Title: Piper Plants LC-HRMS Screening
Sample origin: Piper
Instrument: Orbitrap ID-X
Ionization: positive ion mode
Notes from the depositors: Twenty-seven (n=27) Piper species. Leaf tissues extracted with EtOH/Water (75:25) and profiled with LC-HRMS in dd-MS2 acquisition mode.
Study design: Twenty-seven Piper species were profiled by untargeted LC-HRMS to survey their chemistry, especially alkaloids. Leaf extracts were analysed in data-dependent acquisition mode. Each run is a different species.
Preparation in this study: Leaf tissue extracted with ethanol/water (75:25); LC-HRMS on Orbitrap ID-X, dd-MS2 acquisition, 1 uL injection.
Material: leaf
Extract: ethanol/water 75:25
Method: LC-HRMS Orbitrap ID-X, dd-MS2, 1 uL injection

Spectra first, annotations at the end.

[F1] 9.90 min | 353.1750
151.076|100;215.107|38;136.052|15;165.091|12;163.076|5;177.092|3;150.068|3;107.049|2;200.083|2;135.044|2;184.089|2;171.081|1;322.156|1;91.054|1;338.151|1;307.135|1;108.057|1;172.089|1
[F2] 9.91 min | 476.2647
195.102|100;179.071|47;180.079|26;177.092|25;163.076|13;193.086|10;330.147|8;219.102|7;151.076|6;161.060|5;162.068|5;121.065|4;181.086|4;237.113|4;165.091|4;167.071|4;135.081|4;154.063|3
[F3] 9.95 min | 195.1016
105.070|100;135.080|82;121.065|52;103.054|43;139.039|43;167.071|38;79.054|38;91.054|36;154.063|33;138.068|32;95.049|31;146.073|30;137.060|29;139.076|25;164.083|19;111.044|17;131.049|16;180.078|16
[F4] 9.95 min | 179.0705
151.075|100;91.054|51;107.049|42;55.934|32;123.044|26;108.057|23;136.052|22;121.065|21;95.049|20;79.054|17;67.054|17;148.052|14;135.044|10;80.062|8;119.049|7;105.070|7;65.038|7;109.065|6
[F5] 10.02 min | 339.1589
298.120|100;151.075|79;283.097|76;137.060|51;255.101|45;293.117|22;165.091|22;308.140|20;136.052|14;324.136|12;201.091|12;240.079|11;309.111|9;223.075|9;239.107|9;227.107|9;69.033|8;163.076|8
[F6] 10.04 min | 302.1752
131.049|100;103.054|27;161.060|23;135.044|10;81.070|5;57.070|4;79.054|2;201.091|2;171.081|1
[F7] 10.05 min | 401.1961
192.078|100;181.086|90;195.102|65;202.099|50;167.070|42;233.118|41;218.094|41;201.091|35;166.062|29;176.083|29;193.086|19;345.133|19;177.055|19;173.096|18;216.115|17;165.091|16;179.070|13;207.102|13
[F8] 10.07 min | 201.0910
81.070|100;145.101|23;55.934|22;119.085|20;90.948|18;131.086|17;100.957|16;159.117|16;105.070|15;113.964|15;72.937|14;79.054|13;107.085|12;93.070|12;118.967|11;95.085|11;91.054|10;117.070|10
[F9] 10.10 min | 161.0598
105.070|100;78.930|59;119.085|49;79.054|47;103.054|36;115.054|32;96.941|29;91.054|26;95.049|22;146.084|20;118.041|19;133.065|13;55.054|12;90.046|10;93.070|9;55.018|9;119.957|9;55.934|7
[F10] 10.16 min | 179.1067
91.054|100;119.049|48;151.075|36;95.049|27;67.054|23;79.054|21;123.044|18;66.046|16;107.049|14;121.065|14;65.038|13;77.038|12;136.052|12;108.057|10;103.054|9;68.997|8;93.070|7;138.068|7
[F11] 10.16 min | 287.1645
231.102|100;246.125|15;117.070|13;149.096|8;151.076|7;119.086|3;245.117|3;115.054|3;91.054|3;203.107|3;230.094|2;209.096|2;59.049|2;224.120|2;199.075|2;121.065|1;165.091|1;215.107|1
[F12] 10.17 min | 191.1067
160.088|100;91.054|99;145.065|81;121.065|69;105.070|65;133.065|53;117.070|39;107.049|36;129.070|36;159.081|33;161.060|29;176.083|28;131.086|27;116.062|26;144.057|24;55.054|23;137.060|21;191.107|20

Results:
F1 (353.1750): Ion formula C22H25O4+; adduct and structure open.
Assigned peaks: 215.107 C14H15O2+; 165.091 C10H13O2+; 163.076 C10H11O2+; 151.076 C9H11O2+; 136.052 C8H8O2+•
F2 (476.2647): Ion C26H38NO7+, likely [M+NH4]+ of C26H34O7; structure open.
Assigned peaks: 237.113 C13H17O4+; 219.102 C13H15O3+; 195.102 C11H15O3+; 193.086 C11H13O3+; 181.086 C10H13O3+; 180.079 C10H12O3+•; 179.071 C10H11O3+; 177.092 C11H13O2+; 163.076 C10H11O2+; 161.060 C10H9O2+; 151.076 C9H11O2+; 121.065 C8H9O+
F3 (195.1016): Ion formula C11H15O3+; adduct and structure open. Confidence 1.00. May be an in-source fragment of F2.
Assigned peaks: 180.078 C10H12O3+•; 167.071 C9H11O3+ (C2H4 lost); 164.083 C10H12O2+•; 154.063 C8H10O3+•; 146.073 C10H10O+•; 139.076 C8H11O2+ (C3H4O lost); 139.039 C7H7O3+ (C4H8 lost); 138.068 C8H10O2+•; 137.060 C8H9O2+ (C3H6O lost); 135.080 C9H11O+ (C2H4O2 lost); 131.049 C9H7O+ (C2H8O2 lost); 121.065 C8H9O+ (C3H6O2 lost); 111.044 C6H7O2+ (C5H8O lost); 105.070 C8H9+ (C3H6O3 lost); 103.054 C8H7+ (C3H8O3 lost); 95.049 C6H7O+; 91.054 C7H7+; 79.054 C6H7+
F4 (179.0705): Ion formula C10H11O3+; adduct and structure open. Possibly an in-source product of F2.
Assigned peaks: 151.075 C9H11O2+ (CO lost); 148.052 C9H8O2+•; 136.052 C8H8O2+•; 135.044 C8H7O2+ (C2H4O lost); 123.044 C7H7O2+ (C3H4O lost); 121.065 C8H9O+ (C2H2O2 lost); 119.049 C8H7O+ (C2H4O2 lost); 109.065 C7H9O+ (C3H2O2 lost); 108.057 C7H8O+•; 107.049 C7H7O+ (C3H4O2 lost); 105.070 C8H9+ (C2H2O3 lost); 95.049 C6H7O+ (C4H4O2 lost); 91.054 C7H7+ (C3H4O3 lost); 79.054 C6H7+; 67.054 C5H7+; 65.038 C5H5+
F5 (339.1589): Ion formula C21H23O4+; adduct and structure open.
Assigned peaks: 324.136 C20H20O4+•; 309.111 C19H17O4+ (C2H6 lost); 308.140 C20H20O3+•; 298.120 C18H18O4+•; 293.117 C19H17O3+ (C2H6O lost); 283.097 C17H15O4+ (C4H8 lost); 255.101 C16H15O3+ (C5H8O lost); 240.079 C15H12O3+•; 239.107 C16H15O2+; 227.107 C15H15O2+; 223.075 C15H11O2+; 201.091 C13H13O2+; 165.091 C10H13O2+; 163.076 C10H11O2+; 151.075 C9H11O2+; 137.060 C8H9O2+; 136.052 C8H8O2+•; 69.033 C4H5O+
F6 (302.1752): Ion formula C18H24NO3+; adduct and structure open. Likely class: Benzodioxoles. Confidence 1.00.
Assigned peaks: 161.060 C10H9O2+; 135.044 C8H7O2+; 131.049 C9H7O+; 103.054 C8H7+; 81.070 C6H9+
F7 (401.1961): Ion formula C23H29O6+; adduct and structure open. Confidence 1.00.
Assigned peaks: 345.133 C19H21O6+ (C4H8 lost); 233.118 C14H17O3+; 218.094 C13H14O3+•; 216.115 C14H16O2+•; 207.102 C12H15O3+; 202.099 C13H14O2+•; 201.091 C13H13O2+; 195.102 C11H15O3+; 193.086 C11H13O3+; 192.078 C11H12O3+•; 181.086 C10H13O3+; 179.070 C10H11O3+; 177.055 C10H9O3+; 176.083 C11H12O2+•; 173.096 C12H13O+; 167.070 C9H11O3+; 166.062 C9H10O3+•; 165.091 C10H13O2+
F8 (201.0910): Ion formula C13H13O2+; adduct and structure open. This ion alone may not settle the call. Confidence 0.96.
Assigned peaks: 145.101 C11H13+ (C2O2 lost); 131.086 C10H11+ (C3H2O2 lost); 119.085 C9H11+ (C4H2O2 lost); 117.070 C9H9+ (C4H4O2 lost); 105.070 C8H9+ (C5H4O2 lost); 93.070 C7H9+; 91.054 C7H7+; 81.070 C6H9+; 79.054 C6H7+
F9 (161.0598): Ion formula C10H9O2+; adduct and structure open. Confidence 1.00.
Assigned peaks: 133.065 C9H9O+ (CO lost); 118.041 C8H6O+•; 115.054 C9H7+ (CH2O2 lost); 105.070 C8H9+ (C2O2 lost); 103.054 C8H7+ (C2H2O2 lost); 95.049 C6H7O+ (C4H2O lost); 91.054 C7H7+ (C3H2O2 lost); 90.046 C7H6+•; 79.054 C6H7+ (C4H2O2 lost); 55.018 C3H3O+
F10 (179.1067): Ion formula C11H15O2+; adduct and structure open. Confidence 1.00.
Assigned peaks: 151.075 C9H11O2+ (C2H4 lost); 136.052 C8H8O2+•; 123.044 C7H7O2+ (C4H8 lost); 121.065 C8H9O+ (C3H6O lost); 119.049 C8H7O+ (C3H8O lost); 107.049 C7H7O+ (C4H8O lost); 103.054 C8H7+ (C3H8O2 lost); 95.049 C6H7O+ (C5H8O lost); 93.070 C7H9+ (C4H6O2 lost); 91.054 C7H7+ (C4H8O2 lost); 79.054 C6H7+; 77.038 C6H5+; 68.997 C3HO2+; 67.054 C5H7+; 65.038 C5H5+
F11 (287.1645): Ion formula C18H23O3+; adduct and structure open. Likely class: Benzene and substituted derivatives.
Assigned peaks: 246.125 C15H18O3+•; 231.102 C14H15O3+ (C4H8 lost); 151.076 C9H11O2+; 149.096 C10H13O+; 117.070 C9H9+
F12 (191.1067): Ion formula C12H15O2+; adduct and structure open.
Assigned peaks: 191.107 C12H15O2+ precursor; 176.083 C11H12O2+•; 161.060 C10H9O2+ (C2H6 lost); 160.088 C11H12O+•; 159.081 C11H11O+ (CH4O lost); 145.065 C10H9O+ (C2H6O lost); 144.057 C10H8O+•; 137.060 C8H9O2+ (C4H6 lost); 133.065 C9H9O+ (C3H6O lost); 131.086 C10H11+ (C2H4O2 lost); 129.070 C10H9+ (C2H6O2 lost); 121.065 C8H9O+ (C4H6O lost); 117.070 C9H9+ (C3H6O2 lost); 116.062 C9H8+•; 107.049 C7H7O+ (C5H8O lost); 105.070 C8H9+ (C4H6O2 lost); 91.054 C7H7+; 55.054 C4H7+
